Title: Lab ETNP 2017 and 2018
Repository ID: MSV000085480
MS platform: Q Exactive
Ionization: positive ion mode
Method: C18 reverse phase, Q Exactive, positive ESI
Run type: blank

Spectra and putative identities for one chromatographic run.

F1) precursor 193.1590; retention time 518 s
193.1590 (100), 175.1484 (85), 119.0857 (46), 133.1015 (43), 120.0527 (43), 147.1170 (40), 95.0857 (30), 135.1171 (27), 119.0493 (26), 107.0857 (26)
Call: The ion is C13H21O+. Confidence 1.00.
Assigned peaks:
  95.0857 C7H11+ loss of C6H10O
  107.0857 C8H11+ loss of C5H10O
  119.0857 C9H11+ loss of C4H10O
  133.1015 C10H13+ loss of C3H8O
  135.1171 C10H15+ loss of C3H6O
  147.1170 C11H15+ loss of C2H6O
  175.1484 C13H19+ loss of H2O
  193.1590 C13H21O+ precursor

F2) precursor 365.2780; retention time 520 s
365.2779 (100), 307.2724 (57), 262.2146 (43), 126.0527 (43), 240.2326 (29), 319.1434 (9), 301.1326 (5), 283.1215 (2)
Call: [M+Na]+ of C19H38N2O3: Lauramidopropyl betaine, CCCCCCCCCCCC(=O)NCCC[N+](C)(C)CC(=O)[O-], or an isomer much like it. Confidence 0.93.
Assigned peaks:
  126.0527 C4H9NNaO2+
  240.2326 C15H30NO+ loss of C4H8NNaO2
  262.2146 C15H29NNaO+ loss of C4H9NO2
  307.2724 C17H36N2NaO+ loss of C2H2O2
  365.2779 C19H38N2NaO3+ precursor
Candidates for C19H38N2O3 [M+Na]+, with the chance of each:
  93% Lauramidopropyl betaine, CCCCCCCCCCCC(=O)NCCC[N+](C)(C)CC(=O)[O-]
  7% something else

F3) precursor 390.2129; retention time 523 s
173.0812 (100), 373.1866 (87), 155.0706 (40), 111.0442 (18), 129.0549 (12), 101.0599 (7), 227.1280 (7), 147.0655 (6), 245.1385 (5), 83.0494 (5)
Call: Ion C18H32NO8+, likely [M+NH4]+ of C18H28O8; structure open. Confidence 1.00.
Assigned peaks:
  83.0494 C5H7O+
  101.0599 C5H9O2+
  111.0442 C6H7O2+
  129.0549 C6H9O3+
  147.0655 C6H11O4+
  155.0706 C8H11O3+
  173.0812 C8H13O4+
  227.1280 C12H19O4+ loss of C6H13NO4
  245.1385 C12H21O5+ loss of C6H11NO3
  373.1866 C18H29O8+ loss of NH3
Candidates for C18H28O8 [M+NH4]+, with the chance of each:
  11% O=C1CCCCC(=O)OCCOC(=O)CCCCC(=O)OCCCCO1 (in silico)
  89% something else

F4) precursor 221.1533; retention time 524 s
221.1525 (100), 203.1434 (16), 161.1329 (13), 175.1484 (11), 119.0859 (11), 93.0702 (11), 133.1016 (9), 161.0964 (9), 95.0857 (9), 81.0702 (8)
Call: The ion is C14H21O2+. Confidence 0.99.
Assigned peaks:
  81.0702 C6H9+ loss of C8H12O2
  93.0702 C7H9+ loss of C7H12O2
  95.0857 C7H11+ loss of C7H10O2
  119.0859 C9H11+ loss of C5H10O2
  133.1016 C10H13+ loss of C4H8O2
  161.0964 C11H13O+ loss of C3H8O
  161.1329 C12H17+ loss of C2H4O2
  175.1484 C13H19+ loss of CH2O2
  203.1434 C14H19O+ loss of H2O
  221.1525 C14H21O2+ precursor

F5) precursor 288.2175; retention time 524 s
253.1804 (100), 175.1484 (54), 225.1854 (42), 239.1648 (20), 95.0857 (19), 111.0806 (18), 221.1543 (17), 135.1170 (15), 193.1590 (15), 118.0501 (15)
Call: The ion is C15H30NO4+. Confidence 1.00.
Assigned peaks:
  95.0857 C7H11+ loss of C8H19NO4
  111.0806 C7H11O+ loss of C8H19NO3
  135.1170 C10H15+ loss of C5H15NO4
  175.1484 C13H19+ loss of C2H11NO4
  193.1590 C13H21O+ loss of C2H9NO3
  221.1543 C14H21O2+ loss of CH9NO2
  225.1854 C14H25O2+ loss of CH5NO2
  239.1648 C14H23O3+ loss of CH7NO
  253.1804 C15H25O3+ loss of H2O + NH3

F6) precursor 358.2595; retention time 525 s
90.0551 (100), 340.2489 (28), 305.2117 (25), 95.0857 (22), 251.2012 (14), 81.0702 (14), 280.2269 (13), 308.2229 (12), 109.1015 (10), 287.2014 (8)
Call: Ion C19H36NO5+, likely [M+H]+ of C19H35NO5; structure open. Likely class: Carboxylic acids and derivatives. Confidence 0.96.
Assigned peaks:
  81.0702 C6H9+
  90.0551 C3H8NO2+
  95.0857 C7H11+
  109.1015 C8H13+
  251.2012 C16H27O2+ loss of C3H9NO3
  280.2269 C17H30NO2+ loss of C2H6O3
  287.2014 C19H27O2+ loss of H9NO3
  305.2117 C19H29O3+ loss of 2 H2O + NH3
  308.2229 C18H30NO3+ loss of CH6O2
  340.2489 C19H34NO4+ loss of H2O

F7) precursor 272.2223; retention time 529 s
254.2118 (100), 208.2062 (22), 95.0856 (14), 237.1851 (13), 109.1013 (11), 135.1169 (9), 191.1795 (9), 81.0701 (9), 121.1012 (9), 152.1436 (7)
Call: Ion C15H30NO3+, likely [M+H]+ of C15H29NO3; structure open. Confidence 0.98.
Assigned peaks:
  81.0701 C6H9+ loss of C9H21NO3
  95.0856 C7H11+ loss of C8H19NO3
  109.1013 C8H13+ loss of C7H17NO3
  121.1012 C9H13+ loss of C6H17NO3
  135.1169 C10H15+ loss of C5H15NO3
  152.1436 C10H18N+ loss of C5H12O3
  191.1795 C14H23+ loss of CH7NO3
  208.2062 C14H26N+ loss of CH2O2 + H2O
  237.1851 C15H25O2+ loss of H2O + NH3
  254.2118 C15H28NO2+ loss of H2O
Candidates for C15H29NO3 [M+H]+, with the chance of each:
  16% 15-amino-15-oxopentadecanoic acid, NC(=O)CCCCCCCCCCCCCC(=O)O (in silico)
  84% something else

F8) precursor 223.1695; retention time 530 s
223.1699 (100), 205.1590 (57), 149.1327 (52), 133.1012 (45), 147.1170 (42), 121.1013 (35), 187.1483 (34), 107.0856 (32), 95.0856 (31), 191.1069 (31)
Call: The ion is C14H23O2+. Confidence 1.00.
Assigned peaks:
  95.0856 C7H11+ loss of C7H12O2
  107.0856 C8H11+ loss of C6H12O2
  121.1013 C9H13+ loss of C5H10O2
  133.1012 C10H13+ loss of C4H10O2
  147.1170 C11H15+ loss of C3H8O2
  149.1327 C11H17+ loss of C3H6O2
  187.1483 C14H19+ loss of 2 H2O
  205.1590 C14H21O+ loss of H2O
  223.1699 C14H23O2+ precursor

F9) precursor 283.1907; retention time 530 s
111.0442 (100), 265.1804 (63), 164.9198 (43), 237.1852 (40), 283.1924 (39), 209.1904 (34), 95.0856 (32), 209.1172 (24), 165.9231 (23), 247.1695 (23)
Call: The ion is C16H27O4+. Confidence 1.00.
Assigned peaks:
  95.0856 C7H11+ loss of C9H16O4
  111.0442 C6H7O2+ loss of C10H20O2
  209.1172 C12H17O3+ loss of C4H10O
  209.1904 C14H25O+ loss of C2H2O3
  237.1852 C15H25O2+ loss of CH2O2
  247.1695 C16H23O2+ loss of 2 H2O
  265.1804 C16H25O3+ loss of H2O
  283.1924 C16H27O4+ precursor

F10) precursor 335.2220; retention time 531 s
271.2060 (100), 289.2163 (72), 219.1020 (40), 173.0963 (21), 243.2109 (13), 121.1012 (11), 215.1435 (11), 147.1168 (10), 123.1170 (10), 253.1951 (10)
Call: Ion C20H31O4+, likely [M+H]+ of C20H30O4; structure open. Confidence 0.87.
Assigned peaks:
  121.1012 C9H13+
  123.1170 C9H15+
  147.1168 C11H15+ loss of C9H16O4
  173.0963 C12H13O+ loss of C8H18O3
  215.1435 C15H19O+ loss of C5H12O3
  219.1020 C13H15O3+ loss of C7H16O
  243.2109 C18H27+ loss of C2H4O4
  253.1951 C19H25+ loss of CH6O4
  271.2060 C19H27O+ loss of CH2O2 + H2O
  289.2163 C19H29O2+ loss of CH2O2

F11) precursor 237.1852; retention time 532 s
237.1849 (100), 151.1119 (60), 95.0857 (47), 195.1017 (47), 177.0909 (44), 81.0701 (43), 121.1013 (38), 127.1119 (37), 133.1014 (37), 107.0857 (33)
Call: The ion is C15H25O2+. Confidence 1.00. Co-elutes with F9, which gives this ion as a fragment: possibly formed in the source.
Assigned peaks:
  81.0701 C6H9+ loss of C9H16O2
  95.0857 C7H11+ loss of C8H14O2
  107.0857 C8H11+ loss of C7H14O2
  121.1013 C9H13+ loss of C6H12O2
  127.1119 C8H15O+ loss of C7H10O
  133.1014 C10H13+ loss of C5H12O2
  151.1119 C10H15O+ loss of C5H10O
  237.1849 C15H25O2+ precursor

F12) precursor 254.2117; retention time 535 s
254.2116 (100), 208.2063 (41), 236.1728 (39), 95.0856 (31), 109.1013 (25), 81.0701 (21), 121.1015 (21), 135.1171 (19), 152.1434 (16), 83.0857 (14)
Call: The ion is C15H28NO2+. Confidence 0.98.
Assigned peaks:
  81.0701 C6H9+ loss of C9H19NO2
  83.0857 C6H11+ loss of C9H17NO2
  95.0856 C7H11+ loss of C8H17NO2
  109.1013 C8H13+ loss of C7H15NO2
  121.1015 C9H13+ loss of C6H15NO2
  135.1171 C10H15+ loss of C5H13NO2
  152.1434 C10H18N+ loss of C5H10O2
  208.2063 C14H26N+ loss of CH2O2
  254.2116 C15H28NO2+ precursor

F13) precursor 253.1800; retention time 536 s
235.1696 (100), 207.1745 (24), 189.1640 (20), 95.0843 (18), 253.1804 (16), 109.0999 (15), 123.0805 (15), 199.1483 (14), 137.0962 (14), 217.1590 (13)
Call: The ion is C15H25O3+. Confidence 1.00.
Assigned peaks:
  123.0805 C8H11O+ loss of C7H14O2
  137.0962 C9H13O+ loss of C6H12O2
  189.1640 C14H21+ loss of CH2O2 + H2O
  199.1483 C15H19+ loss of 3 H2O
  207.1745 C14H23O+ loss of CH2O2
  217.1590 C15H21O+ loss of 2 H2O
  235.1696 C15H23O2+ loss of H2O
  253.1804 C15H25O3+ precursor

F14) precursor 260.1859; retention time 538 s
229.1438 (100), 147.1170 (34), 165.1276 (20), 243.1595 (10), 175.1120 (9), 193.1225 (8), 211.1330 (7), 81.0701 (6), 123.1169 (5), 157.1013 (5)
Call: The ion is C13H26NO4+. Confidence 1.00.
Assigned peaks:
  81.0701 C6H9+ loss of C7H17NO4
  123.1169 C9H15+ loss of C4H11NO4
  147.1170 C11H15+ loss of C2H11NO4
  157.1013 C12H13+ loss of CH13NO4
  165.1276 C11H17O+ loss of C2H9NO3
  175.1120 C12H15O+ loss of CH11NO3
  193.1225 C12H17O2+ loss of CH9NO2
  211.1330 C12H19O3+ loss of CH7NO
  229.1438 C12H21O4+ loss of CH5N
  243.1595 C13H23O4+ loss of NH3

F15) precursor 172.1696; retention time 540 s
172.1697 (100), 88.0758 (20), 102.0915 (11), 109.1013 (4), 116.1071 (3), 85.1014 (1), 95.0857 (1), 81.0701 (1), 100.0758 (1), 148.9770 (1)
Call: Ion C10H22NO+, likely [M+H]+ of C10H21NO; structure open. Confidence 1.00.
Assigned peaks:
  81.0701 C6H9+ loss of C4H13NO
  85.1014 C6H13+ loss of C4H9NO
  88.0758 C4H10NO+ loss of C6H12
  95.0857 C7H11+ loss of C3H11NO
  100.0758 C5H10NO+ loss of C5H12
  102.0915 C5H12NO+ loss of C5H10
  109.1013 C8H13+ loss of C2H9NO
  116.1071 C6H14NO+ loss of C4H8
  172.1697 C10H22NO+ precursor
Candidates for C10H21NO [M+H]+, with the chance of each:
  20% Decanamide, CCCCCCCCCC(N)=O
  80% something else

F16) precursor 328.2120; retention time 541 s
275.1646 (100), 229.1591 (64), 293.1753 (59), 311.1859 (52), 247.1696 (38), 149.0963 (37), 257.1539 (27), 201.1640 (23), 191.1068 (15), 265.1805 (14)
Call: Level 3: related to the [M+NH4]+ ion of Isolactarorufin, CC1(C)CC2C(C1)C(C)(O)C13CC1(COC3=O)C2O, with +C2H4O (+44.0262 Da). 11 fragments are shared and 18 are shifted. That gives C17H26O5 ([M+NH4]+). Treat the relationship as a lead only.
Assigned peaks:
  149.0963 C10H13O+ loss of C7H17NO4
  229.1591 C16H21O+ loss of CH9NO4
  247.1696 C16H23O2+ loss of CH7NO3
  257.1539 C17H21O2+ loss of H9NO3
  265.1805 C16H25O3+ loss of CH5NO2
  275.1646 C17H23O3+ loss of 2 H2O + NH3
  293.1753 C17H25O4+ loss of H2O + NH3
  311.1859 C17H27O5+ loss of NH3

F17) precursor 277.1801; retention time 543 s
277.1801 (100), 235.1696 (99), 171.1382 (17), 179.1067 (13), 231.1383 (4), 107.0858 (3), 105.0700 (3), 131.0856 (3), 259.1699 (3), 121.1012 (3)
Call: The ion is C17H25O3+. Confidence 0.99.
Assigned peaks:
  171.1382 C10H19O2+ loss of C7H6O
  179.1067 C11H15O2+ loss of C6H10O
  235.1696 C15H23O2+ loss of C2H2O
  277.1801 C17H25O3+ precursor

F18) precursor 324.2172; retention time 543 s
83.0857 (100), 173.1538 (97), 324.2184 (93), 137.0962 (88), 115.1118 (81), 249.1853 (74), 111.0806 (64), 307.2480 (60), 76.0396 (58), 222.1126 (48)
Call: The ion is C18H30NO4+. Likely class: Carboxylic acids and derivatives. Confidence 0.98.
Assigned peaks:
  76.0396 C2H6NO2+
  83.0857 C6H11+
  111.0806 C7H11O+
  115.1118 C7H15O+
  137.0962 C9H13O+ loss of C9H17NO3
  173.1538 C10H21O2+ loss of C8H9NO2
  222.1126 C12H16NO3+ loss of C6H14O
  249.1853 C16H25O2+ loss of C2H5NO2
  324.2184 C18H30NO4+ precursor

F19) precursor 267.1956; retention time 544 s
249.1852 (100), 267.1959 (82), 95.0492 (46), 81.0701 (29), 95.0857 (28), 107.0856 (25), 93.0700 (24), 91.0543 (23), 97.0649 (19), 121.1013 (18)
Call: The ion is C16H27O3+. Confidence 1.00.
Assigned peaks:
  81.0701 C6H9+ loss of C10H18O3
  91.0543 C7H7+ loss of C9H20O3
  93.0700 C7H9+ loss of C9H18O3
  95.0492 C6H7O+ loss of C10H20O2
  95.0857 C7H11+ loss of C9H16O3
  97.0649 C6H9O+ loss of C10H18O2
  107.0856 C8H11+ loss of C8H16O3
  121.1013 C9H13+ loss of C7H14O3
  249.1852 C16H25O2+ loss of H2O
  267.1959 C16H27O3+ precursor

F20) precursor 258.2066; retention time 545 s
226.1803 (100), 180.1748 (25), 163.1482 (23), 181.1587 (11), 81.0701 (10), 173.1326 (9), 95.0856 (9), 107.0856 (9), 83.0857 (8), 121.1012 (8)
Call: The ion is C14H28NO3+. Confidence 1.00.
Assigned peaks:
  81.0701 C6H9+ loss of C8H19NO3
  83.0857 C6H11+ loss of C8H17NO3
  95.0856 C7H11+ loss of C7H17NO3
  107.0856 C8H11+ loss of C6H17NO3
  121.1012 C9H13+ loss of C5H15NO3
  163.1482 C12H19+ loss of C2H9NO3
  173.1326 C13H17+ loss of CH11NO3
  180.1748 C12H22N+ loss of C2H6O3
  181.1587 C12H21O+ loss of C2H7NO2
  226.1803 C13H24NO2+ loss of CH4O

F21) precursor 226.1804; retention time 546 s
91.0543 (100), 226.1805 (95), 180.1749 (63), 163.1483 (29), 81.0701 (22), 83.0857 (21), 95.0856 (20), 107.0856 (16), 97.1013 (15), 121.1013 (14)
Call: The ion is C13H24NO2+. Confidence 1.00.
Assigned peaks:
  81.0701 C6H9+ loss of C7H15NO2
  83.0857 C6H11+ loss of C7H13NO2
  91.0543 C7H7+ loss of C6H17NO2
  95.0856 C7H11+ loss of C6H13NO2
  97.1013 C7H13+ loss of C6H11NO2
  107.0856 C8H11+ loss of C5H13NO2
  121.1013 C9H13+ loss of C4H11NO2
  163.1483 C12H19+ loss of CH5NO2
  180.1749 C12H22N+ loss of CH2O2
  226.1805 C13H24NO2+ precursor

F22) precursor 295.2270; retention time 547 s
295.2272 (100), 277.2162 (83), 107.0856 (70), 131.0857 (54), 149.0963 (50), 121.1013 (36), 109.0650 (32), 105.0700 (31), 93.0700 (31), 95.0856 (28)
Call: The ion is C18H31O3+. Confidence 1.00.
Assigned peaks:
  93.0700 C7H9+
  95.0856 C7H11+
  105.0700 C8H9+ loss of C10H22O3
  107.0856 C8H11+ loss of C10H20O3
  109.0650 C7H9O+ loss of C11H22O2
  121.1013 C9H13+ loss of C9H18O3
  131.0857 C10H11+ loss of C8H20O3
  149.0963 C10H13O+ loss of C8H18O2
  277.2162 C18H29O2+ loss of H2O
  295.2272 C18H31O3+ precursor

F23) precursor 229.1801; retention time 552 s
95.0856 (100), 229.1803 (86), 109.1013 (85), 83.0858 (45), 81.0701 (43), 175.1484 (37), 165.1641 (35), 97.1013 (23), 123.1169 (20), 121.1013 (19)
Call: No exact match. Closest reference: Brassylic acid, O=C(O)CCCCCCCCCCCC(=O)O ([M+H-H2O]+ 227.1642), shifted by +2.0157 (+H2). 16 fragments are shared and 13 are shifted. Ion formula C13H25O3+. Reads as two more hydrogens (a reduced form). The scaffold is a hypothesis.
Assigned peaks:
  81.0701 C6H9+ loss of C7H16O3
  83.0858 C6H11+ loss of C7H14O3
  95.0856 C7H11+ loss of C6H14O3
  97.1013 C7H13+ loss of C6H12O3
  109.1013 C8H13+ loss of C5H12O3
  121.1013 C9H13+ loss of C4H12O3
  123.1169 C9H15+ loss of C4H10O3
  165.1641 C12H21+ loss of CH2O2 + H2O
  175.1484 C13H19+ loss of 3 H2O
  229.1803 C13H25O3+ precursor

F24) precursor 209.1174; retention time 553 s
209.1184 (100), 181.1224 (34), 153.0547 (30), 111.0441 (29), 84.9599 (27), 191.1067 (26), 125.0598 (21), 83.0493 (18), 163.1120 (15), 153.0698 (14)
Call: The ion is C12H17O3+. Confidence 0.99.
Assigned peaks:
  83.0493 C5H7O+ loss of C7H10O2
  111.0441 C6H7O2+ loss of C6H10O
  125.0598 C7H9O2+ loss of C5H8O
  153.0547 C8H9O3+ loss of C4H8
  163.1120 C11H15O+ loss of CH2O2
  181.1224 C11H17O2+ loss of CO
  191.1067 C12H15O2+ loss of H2O
  209.1184 C12H17O3+ precursor

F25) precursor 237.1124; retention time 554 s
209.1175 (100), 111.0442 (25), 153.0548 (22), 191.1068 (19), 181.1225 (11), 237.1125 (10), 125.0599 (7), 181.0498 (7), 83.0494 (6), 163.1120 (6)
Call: The ion is C13H17O4+. Confidence 0.99.
Assigned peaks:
  83.0494 C5H7O+ loss of C8H10O3
  111.0442 C6H7O2+ loss of C7H10O2
  125.0599 C7H9O2+ loss of C6H8O2
  153.0548 C8H9O3+ loss of C5H8O
  163.1120 C11H15O+ loss of C2H2O3
  181.0498 C9H9O4+ loss of C4H8
  181.1225 C11H17O2+ loss of C2O2
  191.1068 C12H15O2+ loss of CH2O2
  209.1175 C12H17O3+ loss of CO
  237.1125 C13H17O4+ precursor

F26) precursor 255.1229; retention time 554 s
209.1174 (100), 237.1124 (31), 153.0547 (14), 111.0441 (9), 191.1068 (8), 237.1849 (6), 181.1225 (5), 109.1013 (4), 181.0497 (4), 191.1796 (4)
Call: The ion is C13H19O5+. Confidence 1.00.
Assigned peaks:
  109.1013 C8H13+ loss of C5H6O5
  111.0441 C6H7O2+ loss of C7H12O3
  153.0547 C8H9O3+ loss of C5H10O2
  181.0497 C9H9O4+ loss of C4H10O
  181.1225 C11H17O2+ loss of C2H2O3
  191.1068 C12H15O2+ loss of CH2O2 + H2O
  209.1174 C12H17O3+ loss of CH2O2
  237.1124 C13H17O4+ loss of H2O

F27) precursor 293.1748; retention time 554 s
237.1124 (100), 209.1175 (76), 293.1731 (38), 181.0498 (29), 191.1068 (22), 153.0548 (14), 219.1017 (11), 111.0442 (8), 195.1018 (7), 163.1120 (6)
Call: Ion C17H25O4+, likely [M+H]+ of C17H24O4; structure open. Confidence 0.81.
Assigned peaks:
  111.0442 C6H7O2+ loss of C11H18O2
  153.0548 C8H9O3+ loss of C9H16O
  163.1120 C11H15O+ loss of C6H10O3
  181.0498 C9H9O4+ loss of C8H16
  191.1068 C12H15O2+ loss of C5H10O2
  195.1018 C11H15O3+ loss of C6H10O
  209.1175 C12H17O3+ loss of C5H8O
  219.1017 C13H15O3+ loss of C4H10O
  237.1124 C13H17O4+ loss of C4H8
  293.1731 C17H25O4+ precursor

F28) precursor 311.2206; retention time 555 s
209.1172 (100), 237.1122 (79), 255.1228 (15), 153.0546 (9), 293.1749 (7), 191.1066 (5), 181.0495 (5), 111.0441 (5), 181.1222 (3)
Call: Not annotated.

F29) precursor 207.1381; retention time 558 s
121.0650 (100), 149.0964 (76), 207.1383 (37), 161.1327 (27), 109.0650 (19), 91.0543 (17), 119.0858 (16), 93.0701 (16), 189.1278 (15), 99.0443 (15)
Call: The ion is C13H19O2+. Confidence 0.99.
Assigned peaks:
  91.0543 C7H7+ loss of C6H12O2
  93.0701 C7H9+ loss of C6H10O2
  99.0443 C5H7O2+ loss of C8H12
  109.0650 C7H9O+ loss of C6H10O
  119.0858 C9H11+ loss of C4H8O2
  121.0650 C8H9O+ loss of C5H10O
  149.0964 C10H13O+ loss of C3H6O
  161.1327 C12H17+ loss of CH2O2
  189.1278 C13H17O+ loss of H2O
  207.1383 C13H19O2+ precursor

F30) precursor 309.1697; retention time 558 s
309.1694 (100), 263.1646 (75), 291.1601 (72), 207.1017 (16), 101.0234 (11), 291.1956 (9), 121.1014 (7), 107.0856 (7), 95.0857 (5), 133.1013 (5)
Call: Ion C17H25O5+, likely [M+H]+ of C17H24O5; structure open. Confidence 0.90.
Assigned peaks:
  95.0857 C7H11+
  101.0234 C4H5O3+
  107.0856 C8H11+
  121.1014 C9H13+ loss of C8H12O5
  133.1013 C10H13+ loss of C7H12O5
  207.1017 C12H15O3+ loss of C5H10O2
  263.1646 C16H23O3+ loss of CH2O2
  291.1601 C17H23O4+ loss of H2O
  309.1694 C17H25O5+ precursor

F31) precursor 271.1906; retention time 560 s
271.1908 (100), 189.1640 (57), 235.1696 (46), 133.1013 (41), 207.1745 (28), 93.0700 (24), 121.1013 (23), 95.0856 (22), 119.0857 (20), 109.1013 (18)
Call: The ion is C15H27O4+. Confidence 1.00.
Assigned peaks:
  93.0700 C7H9+ loss of C8H18O4
  95.0856 C7H11+ loss of C8H16O4
  109.1013 C8H13+ loss of C7H14O4
  119.0857 C9H11+ loss of C6H16O4
  121.1013 C9H13+ loss of C6H14O4
  133.1013 C10H13+ loss of C5H14O4
  189.1640 C14H21+ loss of CH6O4
  207.1745 C14H23O+ loss of CH2O2 + H2O
  235.1696 C15H23O2+ loss of 2 H2O
  271.1908 C15H27O4+ precursor

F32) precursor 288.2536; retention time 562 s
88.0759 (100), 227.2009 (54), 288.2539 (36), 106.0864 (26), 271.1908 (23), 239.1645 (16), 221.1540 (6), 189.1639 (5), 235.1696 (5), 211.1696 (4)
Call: Ion C16H34NO3+, likely [M+H]+ of C16H33NO3; structure open. Likely class: Fatty Acyls. Confidence 0.99.
Assigned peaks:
  88.0759 C4H10NO+
  106.0864 C4H12NO2+ loss of C12H22O
  189.1639 C14H21+ loss of C2H13NO3
  211.1696 C13H23O2+ loss of C3H11NO
  227.2009 C14H27O2+ loss of C2H7NO
  288.2539 C16H34NO3+ precursor

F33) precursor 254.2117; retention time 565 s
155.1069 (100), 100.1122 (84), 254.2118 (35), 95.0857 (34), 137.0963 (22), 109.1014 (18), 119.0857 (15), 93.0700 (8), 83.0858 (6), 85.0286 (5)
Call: The ion is C15H28NO2+. Confidence 0.99.
Assigned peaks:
  83.0858 C6H11+ loss of C9H17NO2
  85.0286 C4H5O2+ loss of C11H23N
  93.0700 C7H9+ loss of C8H19NO2
  95.0857 C7H11+ loss of C8H17NO2
  100.1122 C6H14N+ loss of C9H14O2
  109.1014 C8H13+ loss of C7H15NO2
  119.0857 C9H11+ loss of C6H17NO2
  137.0963 C9H13O+ loss of C6H15NO
  155.1069 C9H15O2+ loss of C6H13N
  254.2118 C15H28NO2+ precursor

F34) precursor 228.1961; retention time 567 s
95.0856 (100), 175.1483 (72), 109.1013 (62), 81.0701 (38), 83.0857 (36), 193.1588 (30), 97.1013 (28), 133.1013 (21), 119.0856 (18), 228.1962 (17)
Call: The ion is C13H26NO2+. Confidence 1.00.
Assigned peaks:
  81.0701 C6H9+ loss of C7H17NO2
  83.0857 C6H11+ loss of C7H15NO2
  95.0856 C7H11+ loss of C6H15NO2
  97.1013 C7H13+ loss of C6H13NO2
  109.1013 C8H13+ loss of C5H13NO2
  119.0856 C9H11+ loss of C4H15NO2
  133.1013 C10H13+ loss of C3H13NO2
  175.1483 C13H19+ loss of 2 H2O + NH3
  193.1588 C13H21O+ loss of H2O + NH3
  228.1962 C13H26NO2+ precursor

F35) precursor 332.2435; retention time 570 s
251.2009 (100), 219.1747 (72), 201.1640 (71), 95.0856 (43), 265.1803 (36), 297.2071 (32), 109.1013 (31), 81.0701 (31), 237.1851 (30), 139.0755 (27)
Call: The ion is C17H34NO5+. Confidence 1.00.
Assigned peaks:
  81.0701 C6H9+
  95.0856 C7H11+
  109.1013 C8H13+
  139.0755 C8H11O2+ loss of C9H23NO3
  201.1640 C15H21+ loss of C2H13NO5
  219.1747 C15H23O+ loss of C2H11NO4
  237.1851 C15H25O2+ loss of C2H9NO3
  251.2009 C16H27O2+ loss of CH7NO3
  265.1803 C16H25O3+ loss of CH9NO2
  297.2071 C17H29O4+ loss of H2O + NH3

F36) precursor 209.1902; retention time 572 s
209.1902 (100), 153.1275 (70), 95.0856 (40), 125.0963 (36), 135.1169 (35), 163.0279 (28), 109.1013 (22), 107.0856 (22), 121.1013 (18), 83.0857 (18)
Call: The ion is C14H25O+. Confidence 1.00.
Assigned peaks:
  83.0857 C6H11+ loss of C8H14O
  95.0856 C7H11+ loss of C7H14O
  107.0856 C8H11+ loss of C6H14O
  109.1013 C8H13+ loss of C6H12O
  121.1013 C9H13+ loss of C5H12O
  125.0963 C8H13O+ loss of C6H12
  135.1169 C10H15+ loss of C4H10O
  153.1275 C10H17O+ loss of C4H8
  209.1902 C14H25O+ precursor

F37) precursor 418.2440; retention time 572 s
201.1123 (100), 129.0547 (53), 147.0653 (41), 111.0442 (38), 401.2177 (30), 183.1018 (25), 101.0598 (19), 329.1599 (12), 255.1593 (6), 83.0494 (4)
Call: C20H32O8, [M+NH4]+: (AA-BD)2 cylic or an isomer (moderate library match). C1CCCC(=O)OCCCCOC(=O)CCCCC(=O)OCCCCOC1=O.
Assigned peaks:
  83.0494 C5H7O+
  101.0598 C5H9O2+
  111.0442 C6H7O2+
  129.0547 C6H9O3+
  147.0653 C6H11O4+
  183.1018 C10H15O3+
  201.1123 C10H17O4+
  255.1593 C14H23O4+ loss of C6H13NO4
  401.2177 C20H33O8+ loss of NH3

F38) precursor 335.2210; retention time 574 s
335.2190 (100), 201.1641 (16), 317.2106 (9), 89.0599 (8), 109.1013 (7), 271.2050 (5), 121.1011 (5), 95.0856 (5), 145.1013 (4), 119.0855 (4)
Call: Not annotated.
